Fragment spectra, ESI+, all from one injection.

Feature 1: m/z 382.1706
189.1121  100 C9H17O4+ / 143.1067  76 C8H15O2+ / 171.1016  54 C9H15O3+ / 97.1012  45 C7H13+ / 125.0960  24 C8H13O+ / 114.0662  16 / 195.0764  15 / 207.0998  8 / 135.1165  4 C10H15+ / 190.1152  4 / 196.0961  4 C10H14NO3+ / 146.0603  4 / 153.1277  4 / 55.0547  4 / 153.0911  4 / 107.0856  3 / 109.1013  3 / 144.1100  3 / 69.0702  3 / 93.0699  3 / 85.0285  2 / 125.0709  2 / 172.1053  2 / 206.0815  2 / 83.0856  2 / 141.0183  2 / 95.0856  2 / 126.0912  2
Annotation: C15H28NO10+; most likely C15H24O10 as [M+NH4]+. No structure assigned. Eluted at 2.7 min.

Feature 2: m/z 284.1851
85.0285  100 C4H5O2+ / 284.1853  39 C15H26NO4+ precursor / 95.0855  15 C7H11+ / 225.1124  11 C12H17O4+ (loss of C3H9N) / 123.0804  9 C8H11O+ / 60.0812  9 C3H10N+ / 130.0652  8 C9H8N+ / 121.1011  4 C9H13+ / 197.0805  4 / 81.0700  3 / 178.0865  3 / 61.0401  3 / 144.1019  3 / 141.0907  2 / 86.0318  2 / 140.1430  2 / 105.0698  2 / 76.0396  2 / 84.0808  2 / 266.1390  1 / 93.0700  1 / 165.0914  1 / 119.0857  1 / 67.0547  1
Annotation: Lipid: CAR 8:2 (C15H25NO4, [M+H]+). Eluted at 2.9 min.

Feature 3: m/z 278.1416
261.1153  100 C12H21O4S+ (loss of NH3) / 137.0961  93 C9H13O+ / 165.0911  62 C10H13O2+ / 119.0856  55 C9H11+ / 201.1120  42 C10H17O4+ (loss of C2H7NS) / 183.1017  40 C10H15O3+ (loss of C2H9NOS) / 155.1067  16 C9H15O2+ / 95.0855  15 C7H11+ / 215.0735  14 C10H15O3S+ (loss of C2H9NO) / 171.1254  13 / 147.0804  13 C10H11O+ / 278.1411  11 C12H24NO4S+ precursor / 61.0111  9 C2H5S+ / 109.1011  9 C8H13+ / 91.0543  8 C7H7+ / 93.0699  7 C7H9+ / 58.0656  7 / 123.1168  7 C9H15+ / 262.1193  7 / 101.0232  6 C4H5O3+ / 173.0629  6 C8H13O2S+ / 189.0542  5 / 107.0855  5 C8H11+ / 138.0997  4 / 120.0807  4 / 232.0969  4 / 81.0700  4 / 120.0890  4
Annotation: The ion is C12H24NO4S+. Eluted at 2.7 min.

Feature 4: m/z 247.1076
188.0706  100 C11H10NO2+ (loss of C2H5NO) / 159.0918  94 C10H11N2+ (loss of C3H4O3) / 201.1022  63 C12H13N2O+ (loss of CH2O2) / 130.0651  34 C9H8N+ / 91.0543  23 / 146.0600  21 C9H8NO+ / 61.0401  19 / 205.0972  15 C11H13N2O2+ (loss of C2H2O) / 129.0658  14 / 187.0857  12 C11H11N2O+ (loss of C2H4O2) / 170.0603  11 C11H8NO+ (loss of C2H7NO2) / 132.0807  10 C9H10N+ / 163.0027  10 / 84.0445  9 / 136.0755  7 / 229.0971  6 C13H13N2O2+ (loss of H2O) / 189.0738  5 / 160.0762  5 C10H10NO+ (loss of C3H5NO2) / 160.0955  5 / 184.0760  5 C12H10NO+ (loss of CH5NO2) / 202.1050  4 / 133.1009  4 / 93.0700  4 / 151.0755  4 / 95.0857  4 / 109.1012  4 / 171.0636  4 / 81.0700  4
Annotation: Tentative: N-Acetyltryptophan (C13H14N2O3, [M+H]+), CC(=O)NC(Cc1c[nH]c2ccccc12)C(=O)O, or a close isomer. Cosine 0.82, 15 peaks. Eluted at 2.9 min.

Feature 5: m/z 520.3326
89.0598  100 C4H9O2+ from *CCOCCO / 133.0860  60 C6H13O3+ from *CCOCCOCCO / 177.1122  16 C8H17O4+ from *CCOCCOCCOCCO / 197.0809  11 / 87.0441  10 C4H7O2+ / 267.1226  8 / 503.3073  4 C22H47O12+ (loss of NH3) / 235.0963  3 / 107.0703  3 / 131.0702  3 C6H11O3+ / 447.3468  2 / 221.1387  2 C10H21O5+ from *CCOCCOCCOCCOCCO / 134.0893  2 / 73.0650  2 C4H9O+ / 90.0631  1 / 207.1021  1 / 114.0661  1 / 283.1757  1
Annotation: [M+NH4]+ of undecaethylene glycol (C22H46O12); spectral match. OCCOCCOCCOCCOCCOCCOCCOCCOCCOCCOCCO. Compound class: Organooxygen compounds. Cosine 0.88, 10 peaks. Eluted at 2.9 min.

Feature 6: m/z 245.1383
121.1012  100 C9H13+ / 163.0027  77 / 61.0401  64 / 245.1384  58 C12H21O5+ precursor / 163.1117  55 C11H15O+ (loss of CH6O4) / 167.1067  44 C10H15O2+ (loss of C2H6O3) / 191.1067  37 C12H15O2+ (loss of 3 H2O) / 149.0963  35 C10H13O+ (loss of C2H8O4) / 139.1118  34 C9H15O+ / 107.0856  31 C8H11+ / 135.1169  28 C10H15+ / 181.1227  25 C11H17O2+ (loss of CH2O2 + H2O) / 227.1279  25 C12H19O4+ (loss of H2O) / 209.1174  25 C12H17O3+ (loss of 2 H2O) / 145.1013  25 C11H13+ / 81.0701  24 C6H9+ / 93.0699  24 C7H9+ / 170.0601  23 / 79.0545  22 C6H7+ / 144.9920  20 / 119.0855  18 C9H11+ / 91.0542  18 C7H7+ / 84.9600  17 / 185.1173  17 C10H17O3+ (loss of C2H4O2) / 151.1122  17 C10H15O+ (loss of C2H6O4) / 131.0856  17 C10H11+ / 133.1013  14 C10H13+ / 95.0856  13 C7H11+
Annotation: The ion is C12H21O5+. Eluted at 2.8 min.

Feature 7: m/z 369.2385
100.0757  100 C5H10NO+ / 169.1336  61 C9H17N2O+ / 369.2386  43 C19H33N2O5+ precursor / 103.0389  3 / 158.0271  3 / 170.1372  3 / 101.0789  3 / 270.1701  3 / 269.1497  2 / 72.0446  2 / 305.0941  1 / 84.0808  1 / 120.0808  1 / 114.0662  1 / 351.2280  1 / 352.2089  1
Annotation: Ion formula probably C19H33N2O5+. Eluted at 2.9 min.

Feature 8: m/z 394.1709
201.1121  100 C10H17O4+ / 137.0961  71 C9H13O+ / 119.0856  45 C9H11+ / 183.1017  30 C10H15O3+ / 165.0912  26 C10H13O2+ / 109.1012  10 C8H13+ / 101.0234  8 C4H5O3+ / 155.1067  8 C9H15O2+ / 95.0855  7 C7H11+ / 147.0804  6 C10H11O+ / 163.0755  6 C10H11O2+ / 164.0788  6 / 202.1154  5 / 235.1194  4 / 91.0543  4 C7H7+ / 93.0700  4 / 85.0285  4 / 263.1136  3 / 181.0862  3 / 182.0898  3 / 138.0994  3 / 67.0545  2 / 184.1050  2 / 120.0885  2 / 113.0232  2 / 123.0805  2 / 135.1169  2 / 200.0992  2
Annotation: C16H28NO10+; most likely C16H24O10 as [M+NH4]+. No structure assigned. Eluted at 2.9 min.

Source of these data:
Source: Homo sapiens
Mass spectrometer: Q Exactive
Material: urine
Method: C18 RP-UHPLC, positive mode, Q Exactive
Study: IIN - Seed Urine Data
Keywords: Urine, Diabetes, Human
